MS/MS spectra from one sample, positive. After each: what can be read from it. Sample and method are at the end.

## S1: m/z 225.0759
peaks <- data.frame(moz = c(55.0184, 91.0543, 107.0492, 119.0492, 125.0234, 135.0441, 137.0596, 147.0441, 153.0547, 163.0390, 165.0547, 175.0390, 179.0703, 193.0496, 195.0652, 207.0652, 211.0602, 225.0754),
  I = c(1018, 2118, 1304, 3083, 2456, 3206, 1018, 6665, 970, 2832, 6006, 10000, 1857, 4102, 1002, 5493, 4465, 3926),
  ann = c("C3H3O+ loss of C8H10O4", "C7H7+ loss of C4H6O5", "C7H7O+ loss of C4H6O4", "C8H7O+ loss of C3H6O4", "C6H5O3+ loss of C5H8O2", "C8H7O2+ loss of C3H6O3", "C8H9O2+ loss of C3H4O3", "C9H7O2+ loss of C2H6O3", "C8H9O3+ loss of C3H4O2", "C9H7O3+ loss of C2H6O2", "C9H9O3+ loss of C2H4O2", "C10H7O3+ loss of CH6O2", "C10H11O3+ loss of CH2O2", "C10H9O4+ loss of CH4O", "C10H11O4+ loss of CH2O", "C11H11O4+ loss of H2O", "C10H11O5+ loss of CH2", "C11H13O5+ (precursor)"))
Annotation: Composition C11H13O5+; not identified further. Confidence 1.00. It comes off at 30 s.

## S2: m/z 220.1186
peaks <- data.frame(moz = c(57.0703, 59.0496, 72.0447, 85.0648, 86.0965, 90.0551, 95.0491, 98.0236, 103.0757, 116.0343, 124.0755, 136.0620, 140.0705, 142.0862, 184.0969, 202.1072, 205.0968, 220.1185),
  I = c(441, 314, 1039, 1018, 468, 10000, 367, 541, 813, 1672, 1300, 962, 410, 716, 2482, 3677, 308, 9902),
  ann = c("C4H9+ loss of C5H9NO5", "C3H7O+ loss of C6H11NO4", "C3H6NO+ loss of C6H12O4", "C5H9O+ loss of C4H9NO4", "C5H12N+ loss of C4H6O5", "C3H8NO2+ loss of C6H10O3", "C6H7O+ loss of C3H11NO4", "C4H4NO2+ loss of C5H14O3", "C5H11O2+ loss of C4H7NO3", "C4H6NO3+ loss of C5H12O2", "C7H10NO+ loss of C2H8O4", NA, NA, "C7H12NO2+ loss of C2H6O3", "C9H14NO3+ loss of 2 H2O", "C9H16NO4+ loss of H2O", NA, "C9H18NO5+ (precursor)"))
Annotation: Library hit: pantothenic acid; C9H17NO5; [M+H]+; CC(C)(CO)C(O)C(=O)NCCC(=O)O. Class: Organooxygen compounds. It comes off at 33 s.

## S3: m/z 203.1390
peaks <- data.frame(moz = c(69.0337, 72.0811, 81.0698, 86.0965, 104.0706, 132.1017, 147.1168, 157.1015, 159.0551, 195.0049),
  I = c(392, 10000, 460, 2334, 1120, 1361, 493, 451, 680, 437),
  ann = c(NA, "C4H10N+ loss of C5H9NO3", "C6H9+ loss of C3H10N2O3", "C5H12N+ loss of C4H7NO3", "C4H10NO2+ loss of C5H9NO", "C6H14NO2+ loss of C3H5NO", NA, NA, NA, NA))
Annotation: Composition C9H19N2O3+; not identified further. Class: Carboxylic acids and derivatives. Confidence 1.00. It comes off at 34 s.

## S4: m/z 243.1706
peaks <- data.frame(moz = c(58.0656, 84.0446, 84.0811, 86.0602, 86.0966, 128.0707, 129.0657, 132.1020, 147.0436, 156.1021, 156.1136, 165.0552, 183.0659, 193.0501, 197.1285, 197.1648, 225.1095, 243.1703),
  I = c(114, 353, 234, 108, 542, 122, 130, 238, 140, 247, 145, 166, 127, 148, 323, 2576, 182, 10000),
  ann = c("C3H8N+ loss of C9H15NO3", "C4H6NO+ loss of C8H17NO2", "C5H10N+ loss of C7H13NO3", "C4H8NO+ loss of C8H15NO2", "C5H12N+ loss of C7H11NO3", "C6H10NO2+ loss of C6H13NO", "C5H9N2O2+ loss of C7H14O", "C6H14NO2+ loss of C6H9NO", NA, "C8H14NO2+ loss of C4H9NO", NA, NA, NA, NA, "C10H17N2O2+ loss of C2H6O", "C11H21N2O+ loss of CH2O2", NA, "C12H23N2O3+ (precursor)"))
Annotation: C12H23N2O3+; most likely C12H22N2O3 as [M+H]+. No structure assigned. Class: Carboxylic acids and derivatives. Confidence 0.83. It comes off at 35 s.

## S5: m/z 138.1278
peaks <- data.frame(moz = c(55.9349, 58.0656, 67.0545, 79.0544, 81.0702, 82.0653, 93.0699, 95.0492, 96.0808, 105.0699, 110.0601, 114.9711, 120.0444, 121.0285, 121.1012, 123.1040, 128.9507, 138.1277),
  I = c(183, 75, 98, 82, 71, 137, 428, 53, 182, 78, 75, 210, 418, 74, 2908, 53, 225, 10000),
  ann = c(NA, NA, NA, NA, NA, "C5H8N+ loss of C4H8", "C7H9+ loss of C2H7N", NA, "C6H10N+ loss of C3H6", NA, NA, NA, NA, NA, NA, NA, NA, "C9H16N+ (precursor)"))
Annotation: Composition C9H16N+; not identified further. Confidence 1.00. It comes off at 35 s.

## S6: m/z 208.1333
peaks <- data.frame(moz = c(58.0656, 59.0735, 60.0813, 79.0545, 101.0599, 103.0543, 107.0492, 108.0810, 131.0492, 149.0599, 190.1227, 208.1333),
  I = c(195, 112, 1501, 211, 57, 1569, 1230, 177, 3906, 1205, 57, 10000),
  ann = c("C3H8N+ loss of C9H10O2", NA, "C3H10N+ loss of C9H8O2", "C6H7+ loss of C6H11NO2", NA, "C8H7+ loss of C4H11NO2", "C7H7O+ loss of C5H11NO", "C7H10N+ loss of C5H8O2", "C9H7O+ loss of C3H11NO", "C9H9O2+ loss of C3H9N", NA, "C12H18NO2+ (precursor)"))
Annotation: Composition C12H18NO2+; not identified further. Confidence 1.00. It comes off at 37 s.

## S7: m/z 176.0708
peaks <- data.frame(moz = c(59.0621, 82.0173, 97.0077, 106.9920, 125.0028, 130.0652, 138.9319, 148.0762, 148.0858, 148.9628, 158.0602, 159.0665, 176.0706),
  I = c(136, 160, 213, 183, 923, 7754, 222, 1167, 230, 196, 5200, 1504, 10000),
  ann = c(NA, NA, NA, NA, NA, "C9H8N+ loss of CH2O2", NA, "C9H10NO+ loss of CO", NA, NA, "C10H8NO+ loss of H2O", NA, "C10H10NO2+ (precursor)"))
Annotation: C10H10NO2+; most likely C10H9NO2 as [M+H]+. No structure assigned. Confidence 0.93. It comes off at 38 s.

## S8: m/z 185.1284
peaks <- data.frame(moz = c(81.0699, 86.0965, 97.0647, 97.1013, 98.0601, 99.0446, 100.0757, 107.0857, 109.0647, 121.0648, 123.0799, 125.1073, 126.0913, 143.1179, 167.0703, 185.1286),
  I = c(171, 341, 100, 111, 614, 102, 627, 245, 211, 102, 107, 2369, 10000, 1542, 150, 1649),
  ann = c(NA, NA, NA, NA, "C5H8NO+ loss of C4H9NO", NA, "C5H10NO+ loss of C4H7NO", NA, NA, NA, NA, "C7H13N2+ loss of C2H4O2", "C7H12NO+ loss of C2H5NO", "C7H15N2O+ loss of C2H2O", NA, "C9H17N2O2+ (precursor)"))
Annotation: Composition C9H17N2O2+; not identified further. Class: Pyrrolidines. Confidence 1.00. It comes off at 40 s.

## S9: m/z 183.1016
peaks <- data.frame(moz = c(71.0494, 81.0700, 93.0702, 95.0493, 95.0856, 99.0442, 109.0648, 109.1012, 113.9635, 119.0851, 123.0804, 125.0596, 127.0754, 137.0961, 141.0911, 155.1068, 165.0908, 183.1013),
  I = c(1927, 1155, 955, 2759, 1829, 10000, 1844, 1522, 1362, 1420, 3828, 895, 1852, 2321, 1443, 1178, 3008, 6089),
  ann = c("C4H7O+ loss of C6H8O2", "C6H9+ loss of C4H6O3", "C7H9+ loss of C3H6O3", "C6H7O+ loss of C4H8O2", "C7H11+ loss of C3H4O3", "C5H7O2+ loss of C5H8O", "C7H9O+ loss of C3H6O2", "C8H13+ loss of C2H2O3", NA, "C9H11+ loss of CH2O2 + H2O", "C8H11O+ loss of C2H4O2", "C7H9O2+ loss of C3H6O", "C7H11O2+ loss of C3H4O", "C9H13O+ loss of CH2O2", "C8H13O2+ loss of C2H2O", "C9H15O2+ loss of CO", "C10H13O2+ loss of H2O", "C10H15O3+ (precursor)"))
Annotation: Composition C10H15O3+; not identified further. Confidence 0.97. It comes off at 45 s.

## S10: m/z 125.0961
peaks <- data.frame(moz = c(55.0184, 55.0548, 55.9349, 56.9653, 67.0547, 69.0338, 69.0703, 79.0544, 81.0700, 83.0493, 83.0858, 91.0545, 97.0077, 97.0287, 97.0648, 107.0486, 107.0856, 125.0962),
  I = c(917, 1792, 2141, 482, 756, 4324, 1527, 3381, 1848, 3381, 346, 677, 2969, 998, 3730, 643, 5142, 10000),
  ann = c("C3H3O+ loss of C5H10", "C4H7+ loss of C4H6O", NA, NA, "C5H7+ loss of C3H6O", "C4H5O+ loss of C4H8", "C5H9+ loss of C3H4O", "C6H7+ loss of C2H6O", "C6H9+ loss of C2H4O", "C5H7O+ loss of C3H6", "C6H11+ loss of C2H2O", "C7H7+ loss of CH6O", NA, NA, "C6H9O+ loss of C2H4", NA, "C8H11+ loss of H2O", "C8H13O+ (precursor)"))
Annotation: Composition C8H13O+; not identified further. Confidence 1.00. It comes off at 52 s.

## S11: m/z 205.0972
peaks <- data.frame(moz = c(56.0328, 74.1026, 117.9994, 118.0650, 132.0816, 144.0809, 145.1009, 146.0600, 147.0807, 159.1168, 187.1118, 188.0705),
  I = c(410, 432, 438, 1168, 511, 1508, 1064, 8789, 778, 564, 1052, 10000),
  ann = c(NA, NA, NA, "C8H8N+ loss of C3H5NO2", "C9H10N+ loss of C2H3NO2", "C10H10N+ loss of CH3NO2", NA, "C9H8NO+ loss of C2H5NO", NA, NA, NA, "C11H10NO2+ loss of NH3"))
Annotation: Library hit: Tryptophan; C11H12N2O2; [M+H]+; NC(Cc1c[nH]c2ccccc12)C(=O)O. Alternative with the same formula: O=C(O)CNCc1c[nH]c2ccccc12. Compound class: Organoheterocyclic compounds > Indoles and derivatives. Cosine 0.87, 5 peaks. It comes off at 57 s.

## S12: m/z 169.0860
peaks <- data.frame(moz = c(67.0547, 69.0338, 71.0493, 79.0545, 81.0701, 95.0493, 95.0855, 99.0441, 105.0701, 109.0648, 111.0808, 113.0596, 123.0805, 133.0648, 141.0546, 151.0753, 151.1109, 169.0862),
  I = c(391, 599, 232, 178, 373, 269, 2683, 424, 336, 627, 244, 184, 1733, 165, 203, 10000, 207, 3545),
  ann = c(NA, "C4H5O+ loss of C5H8O2", NA, NA, NA, NA, "C7H11+ loss of C2H2O3", "C5H7O2+ loss of C4H6O", NA, "C7H9O+ loss of C2H4O2", NA, NA, "C8H11O+ loss of CH2O2", NA, NA, "C9H11O2+ loss of H2O", NA, "C9H13O3+ (precursor)"))
Annotation: C9H13O3+; most likely C9H12O3 as [M+H]+. No structure assigned. Confidence 0.74. It comes off at 61 s.
Candidates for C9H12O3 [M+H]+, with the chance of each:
Epoxyoxophorone, CC1(C)CC(=O)C2OC2(C)C1=O (18%)
other (82%)

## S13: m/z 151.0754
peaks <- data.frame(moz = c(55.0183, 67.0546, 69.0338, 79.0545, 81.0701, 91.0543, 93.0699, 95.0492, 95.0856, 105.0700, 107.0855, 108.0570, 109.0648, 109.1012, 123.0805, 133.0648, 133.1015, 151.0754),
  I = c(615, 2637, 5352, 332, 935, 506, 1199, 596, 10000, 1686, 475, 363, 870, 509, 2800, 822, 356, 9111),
  ann = c("C3H3O+ loss of C6H8O", "C5H7+ loss of C4H4O2", "C4H5O+ loss of C5H6O", NA, "C6H9+ loss of C3H2O2", "C7H7+ loss of C2H4O2", "C7H9+ loss of C2H2O2", "C6H7O+ loss of C3H4O", "C7H11+ loss of C2O2", "C8H9+ loss of CH2O2", "C8H11+ loss of CO2", NA, "C7H9O+ loss of C2H2O", NA, "C8H11O+ loss of CO", "C9H9O+ loss of H2O", NA, "C9H11O2+ (precursor)"))
Annotation: Composition C9H11O2+; not identified further. Confidence 1.00. Possibly an in-source product of S12. It comes off at 63 s.

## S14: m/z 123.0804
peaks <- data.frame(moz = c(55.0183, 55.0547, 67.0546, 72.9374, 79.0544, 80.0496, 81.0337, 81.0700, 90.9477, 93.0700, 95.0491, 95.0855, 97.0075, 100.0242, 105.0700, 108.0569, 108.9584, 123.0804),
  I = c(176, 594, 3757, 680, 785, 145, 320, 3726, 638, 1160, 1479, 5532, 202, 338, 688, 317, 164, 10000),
  ann = c(NA, "C4H7+ loss of C4H4O", "C5H7+ loss of C3H4O", NA, "C6H7+ loss of C2H4O", NA, "C5H5O+ loss of C3H6", "C6H9+ loss of C2H2O", NA, "C7H9+ loss of CH2O", "C6H7O+ loss of C2H4", "C7H11+ loss of CO", NA, NA, "C8H9+ loss of H2O", NA, NA, "C8H11O+ (precursor)"))
Annotation: Composition C8H11O+; not identified further. Confidence 1.00. It comes off at 64 s.

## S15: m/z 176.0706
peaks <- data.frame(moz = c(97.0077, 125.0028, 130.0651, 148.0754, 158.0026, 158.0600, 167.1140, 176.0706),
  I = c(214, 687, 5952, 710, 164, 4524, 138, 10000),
  ann = c(NA, NA, "C9H8N+ loss of CH2O2", "C9H10NO+ loss of CO", NA, "C10H8NO+ loss of H2O", NA, "C10H10NO2+ (precursor)"))
Annotation: C10H10NO2+; most likely C10H9NO2 as [M+H]+. No structure assigned. Confidence 0.95. It comes off at 64 s.

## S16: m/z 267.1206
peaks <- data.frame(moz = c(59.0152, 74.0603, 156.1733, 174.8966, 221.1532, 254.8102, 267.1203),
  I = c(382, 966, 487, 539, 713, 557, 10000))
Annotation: Unknown. It comes off at 69 s.

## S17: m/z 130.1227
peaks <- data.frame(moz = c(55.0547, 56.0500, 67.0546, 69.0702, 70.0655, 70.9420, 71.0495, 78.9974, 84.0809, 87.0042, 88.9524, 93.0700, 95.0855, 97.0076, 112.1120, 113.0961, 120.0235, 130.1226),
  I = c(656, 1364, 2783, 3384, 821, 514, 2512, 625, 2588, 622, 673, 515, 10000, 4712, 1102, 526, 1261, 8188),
  ann = c("C4H7+ loss of C3H9NO", "C3H6N+ loss of C4H10O", "C5H7+ loss of C2H9NO", "C5H9+ loss of C2H7NO", "C4H8N+ loss of C3H8O", NA, "C4H7O+ loss of C3H9N", NA, "C5H10N+ loss of C2H6O", NA, NA, NA, "C7H11+ loss of H2O + NH3", NA, "C7H14N+ loss of H2O", "C7H13O+ loss of NH3", NA, "C7H16NO+ (precursor)"))
Annotation: Composition C7H16NO+; not identified further. Confidence 0.99. It comes off at 72 s.

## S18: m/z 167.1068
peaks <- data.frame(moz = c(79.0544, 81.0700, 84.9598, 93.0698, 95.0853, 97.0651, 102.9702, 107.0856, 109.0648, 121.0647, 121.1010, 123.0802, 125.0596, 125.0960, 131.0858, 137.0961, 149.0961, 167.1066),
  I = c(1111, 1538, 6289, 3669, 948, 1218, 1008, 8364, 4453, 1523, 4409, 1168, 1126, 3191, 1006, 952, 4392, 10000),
  ann = c("C6H7+ loss of C4H8O2", "C6H9+ loss of C4H6O2", NA, "C7H9+ loss of C3H6O2", "C7H11+ loss of C3H4O2", "C6H9O+ loss of C4H6O", NA, "C8H11+ loss of C2H4O2", "C7H9O+ loss of C3H6O", "C8H9O+ loss of C2H6O", NA, "C8H11O+ loss of C2H4O", "C7H9O2+ loss of C3H6", "C8H13O+ loss of C2H2O", NA, "C9H13O+ loss of CH2O", "C10H13O+ loss of H2O", "C10H15O2+ (precursor)"))
Annotation: Composition C10H15O2+; not identified further. Confidence 1.00. It comes off at 82 s.

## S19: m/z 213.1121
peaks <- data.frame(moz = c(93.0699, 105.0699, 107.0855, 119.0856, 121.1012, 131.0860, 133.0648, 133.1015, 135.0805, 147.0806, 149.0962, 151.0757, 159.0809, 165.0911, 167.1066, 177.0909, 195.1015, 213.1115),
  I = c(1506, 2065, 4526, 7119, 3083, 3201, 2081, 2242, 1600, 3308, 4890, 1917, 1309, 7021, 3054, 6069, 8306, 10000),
  ann = c("C7H9+ loss of C4H8O4", "C8H9+ loss of C3H8O4", "C8H11+ loss of C3H6O4", "C9H11+ loss of C2H6O4", NA, NA, "C9H9O+ loss of C2H8O3", NA, "C9H11O+ loss of C2H6O3", "C10H11O+ loss of CH6O3", "C10H13O+ loss of CH2O2 + H2O", "C9H11O2+ loss of C2H6O2", "C11H11O+ loss of 3 H2O", "C10H13O2+ loss of CH4O2", "C10H15O2+ loss of CH2O2", "C11H13O2+ loss of 2 H2O", "C11H15O3+ loss of H2O", "C11H17O4+ (precursor)"))
Annotation: C11H17O4+; most likely C11H16O4 as [M+H]+. No structure assigned. Confidence 0.88. It comes off at 92 s.

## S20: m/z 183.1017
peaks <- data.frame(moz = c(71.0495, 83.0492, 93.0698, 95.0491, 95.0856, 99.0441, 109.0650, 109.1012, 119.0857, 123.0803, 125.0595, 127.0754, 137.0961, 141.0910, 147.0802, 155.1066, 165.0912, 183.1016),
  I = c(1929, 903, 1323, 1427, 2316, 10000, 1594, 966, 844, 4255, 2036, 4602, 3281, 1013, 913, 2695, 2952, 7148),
  ann = c("C4H7O+ loss of C6H8O2", "C5H7O+ loss of C5H8O2", "C7H9+ loss of C3H6O3", "C6H7O+ loss of C4H8O2", "C7H11+ loss of C3H4O3", "C5H7O2+ loss of C5H8O", "C7H9O+ loss of C3H6O2", "C8H13+ loss of C2H2O3", "C9H11+ loss of CH2O2 + H2O", "C8H11O+ loss of C2H4O2", "C7H9O2+ loss of C3H6O", "C7H11O2+ loss of C3H4O", "C9H13O+ loss of CH2O2", "C8H13O2+ loss of C2H2O", "C10H11O+ loss of 2 H2O", "C9H15O2+ loss of CO", "C10H13O2+ loss of H2O", "C10H15O3+ (precursor)"))
Annotation: Composition C10H15O3+; not identified further. Confidence 1.00. It comes off at 93 s.

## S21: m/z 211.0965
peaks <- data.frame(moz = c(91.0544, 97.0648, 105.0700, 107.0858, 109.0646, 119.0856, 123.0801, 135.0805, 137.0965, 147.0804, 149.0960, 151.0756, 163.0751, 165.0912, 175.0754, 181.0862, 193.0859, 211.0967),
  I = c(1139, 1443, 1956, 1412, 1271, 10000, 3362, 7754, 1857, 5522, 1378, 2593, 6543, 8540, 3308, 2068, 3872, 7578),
  ann = c("C7H7+ loss of C4H8O4", "C6H9O+ loss of C5H6O3", "C8H9+ loss of C3H6O4", "C8H11+ loss of C3H4O4", "C7H9O+ loss of C4H6O3", "C9H11+ loss of C2H4O4", "C8H11O+ loss of C3H4O3", "C9H11O+ loss of C2H4O3", "C9H13O+ loss of C2H2O3", "C10H11O+ loss of CH2O2 + H2O", "C10H13O+ loss of CH2O3", "C9H11O2+ loss of C2H4O2", "C10H11O2+ loss of CH4O2", "C10H13O2+ loss of CH2O2", "C11H11O2+ loss of 2 H2O", "C10H13O3+ loss of CH2O", "C11H13O3+ loss of H2O", "C11H15O4+ (precursor)"))
Annotation: Composition C11H15O4+; not identified further. Confidence 1.00. It comes off at 98 s.

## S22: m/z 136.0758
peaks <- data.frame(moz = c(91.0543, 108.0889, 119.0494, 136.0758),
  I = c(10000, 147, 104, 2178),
  ann = c("C7H7+ loss of CH3NO", NA, NA, "C8H10NO+ (precursor)"))
Annotation: Composition C8H10NO+; not identified further. Confidence 1.00. It comes off at 99 s.

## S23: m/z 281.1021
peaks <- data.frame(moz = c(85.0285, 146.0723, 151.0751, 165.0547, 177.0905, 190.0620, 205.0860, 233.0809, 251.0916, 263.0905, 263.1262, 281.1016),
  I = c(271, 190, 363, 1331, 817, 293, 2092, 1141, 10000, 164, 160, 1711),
  ann = c(NA, NA, NA, "C9H9O3+ loss of C5H8O3", "C11H13O2+ loss of C3H4O4", NA, "C12H13O3+ loss of C2H4O3", "C13H13O4+ loss of CH4O2", "C13H15O5+ loss of CH2O", NA, NA, "C14H17O6+ (precursor)"))
Annotation: Composition C14H17O6+; not identified further. Another ion of the same compound would help confirm this. Confidence 0.96. It comes off at 100 s.

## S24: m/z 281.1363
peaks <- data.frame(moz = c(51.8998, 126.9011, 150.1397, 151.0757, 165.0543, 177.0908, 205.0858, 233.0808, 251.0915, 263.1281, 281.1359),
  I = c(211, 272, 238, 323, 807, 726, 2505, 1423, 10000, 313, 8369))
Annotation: No confident match or formula. It comes off at 106 s.

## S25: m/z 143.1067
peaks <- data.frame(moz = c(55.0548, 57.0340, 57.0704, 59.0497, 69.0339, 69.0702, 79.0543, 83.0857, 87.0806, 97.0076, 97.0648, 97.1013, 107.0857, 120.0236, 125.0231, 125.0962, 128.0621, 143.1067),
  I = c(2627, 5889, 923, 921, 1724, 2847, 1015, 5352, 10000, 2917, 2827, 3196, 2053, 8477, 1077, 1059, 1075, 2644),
  ann = c("C4H7+ loss of C4H8O2", "C3H5O+ loss of C5H10O", "C4H9+ loss of C4H6O2", "C3H7O+ loss of C5H8O", "C4H5O+ loss of C4H10O", "C5H9+ loss of C3H6O2", "C6H7+ loss of C2H8O2", "C6H11+ loss of C2H4O2", "C5H11O+ loss of C3H4O", NA, "C6H9O+ loss of C2H6O", "C7H13+ loss of CH2O2", "C8H11+ loss of 2 H2O", NA, NA, "C8H13O+ loss of H2O", NA, "C8H15O2+ (precursor)"))
Annotation: Composition C8H15O2+; not identified further. Confidence 0.99. It comes off at 108 s.

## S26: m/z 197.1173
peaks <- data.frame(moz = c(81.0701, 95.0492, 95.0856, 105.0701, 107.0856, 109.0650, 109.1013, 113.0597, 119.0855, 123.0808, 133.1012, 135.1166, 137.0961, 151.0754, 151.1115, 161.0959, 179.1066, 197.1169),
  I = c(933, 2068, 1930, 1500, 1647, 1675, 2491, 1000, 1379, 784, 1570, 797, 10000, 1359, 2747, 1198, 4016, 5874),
  ann = c("C6H9+ loss of C5H8O3", "C6H7O+ loss of C5H10O2", "C7H11+ loss of C4H6O3", "C8H9+ loss of C3H8O3", "C8H11+ loss of C3H6O3", "C7H9O+ loss of C4H8O2", "C8H13+ loss of C3H4O3", "C6H9O2+ loss of C5H8O", "C9H11+ loss of C2H6O3", "C8H11O+ loss of C3H6O2", NA, NA, "C9H13O+ loss of C2H4O2", "C9H11O2+ loss of C2H6O", "C10H15O+ loss of CH2O2", "C11H13O+ loss of 2 H2O", "C11H15O2+ loss of H2O", "C11H17O3+ (precursor)"))
Annotation: C11H17O3+; most likely C11H16O3 as [M+H]+. No structure assigned. Confidence 0.74. It comes off at 111 s.
Candidates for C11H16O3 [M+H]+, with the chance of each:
Loliolide, CC1(C)CC(O)CC2(C)OC(=O)C=C12 (28%)
other (72%)

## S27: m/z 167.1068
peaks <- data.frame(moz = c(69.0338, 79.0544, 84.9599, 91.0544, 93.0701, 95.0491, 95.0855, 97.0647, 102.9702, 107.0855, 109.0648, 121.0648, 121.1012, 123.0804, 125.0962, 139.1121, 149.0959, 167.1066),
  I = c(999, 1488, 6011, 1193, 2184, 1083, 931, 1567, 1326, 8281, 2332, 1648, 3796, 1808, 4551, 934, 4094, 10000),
  ann = c("C4H5O+ loss of C6H10O", "C6H7+ loss of C4H8O2", NA, "C7H7+ loss of C3H8O2", "C7H9+ loss of C3H6O2", "C6H7O+ loss of C4H8O", "C7H11+ loss of C3H4O2", "C6H9O+ loss of C4H6O", NA, "C8H11+ loss of C2H4O2", "C7H9O+ loss of C3H6O", "C8H9O+ loss of C2H6O", NA, "C8H11O+ loss of C2H4O", "C8H13O+ loss of C2H2O", "C9H15O+ loss of CO", "C10H13O+ loss of H2O", "C10H15O2+ (precursor)"))
Annotation: Composition C10H15O2+; not identified further. Confidence 1.00. It comes off at 113 s.

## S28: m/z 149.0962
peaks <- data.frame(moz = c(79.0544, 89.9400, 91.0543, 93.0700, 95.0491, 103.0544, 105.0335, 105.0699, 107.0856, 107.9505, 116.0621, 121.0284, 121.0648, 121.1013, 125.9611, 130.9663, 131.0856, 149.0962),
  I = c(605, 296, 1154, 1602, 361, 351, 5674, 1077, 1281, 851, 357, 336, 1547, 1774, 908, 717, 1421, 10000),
  ann = c("C6H7+ loss of C4H6O", NA, "C7H7+ loss of C3H6O", "C7H9+ loss of C3H4O", "C6H7O+ loss of C4H6", "C8H7+ loss of C2H6O", "C7H5O+ loss of C3H8", "C8H9+ loss of C2H4O", "C8H11+ loss of C2H2O", NA, NA, NA, "C8H9O+ loss of C2H4", NA, NA, NA, NA, "C10H13O+ (precursor)"))
Annotation: Composition C10H13O+; not identified further. Confidence 1.00. It comes off at 118 s.

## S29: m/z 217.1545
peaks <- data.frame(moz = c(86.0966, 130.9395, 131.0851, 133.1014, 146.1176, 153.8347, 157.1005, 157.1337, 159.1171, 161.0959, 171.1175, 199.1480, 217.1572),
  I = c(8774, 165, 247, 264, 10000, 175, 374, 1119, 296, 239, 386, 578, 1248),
  ann = c("C5H12N+ loss of C5H9NO3", NA, NA, NA, "C7H16NO2+ loss of C3H5NO", NA, NA, "C8H17N2O+ loss of C2H4O2", NA, NA, NA, NA, "C10H21N2O3+ (precursor)"))
Annotation: C10H21N2O3+; most likely C10H20N2O3 as [M+H]+. No structure assigned. Class: Carboxylic acids and derivatives. Confidence 0.98. It comes off at 124 s.

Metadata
Source given for the study: environmental samples
Acquired on: Q Exactive
Method: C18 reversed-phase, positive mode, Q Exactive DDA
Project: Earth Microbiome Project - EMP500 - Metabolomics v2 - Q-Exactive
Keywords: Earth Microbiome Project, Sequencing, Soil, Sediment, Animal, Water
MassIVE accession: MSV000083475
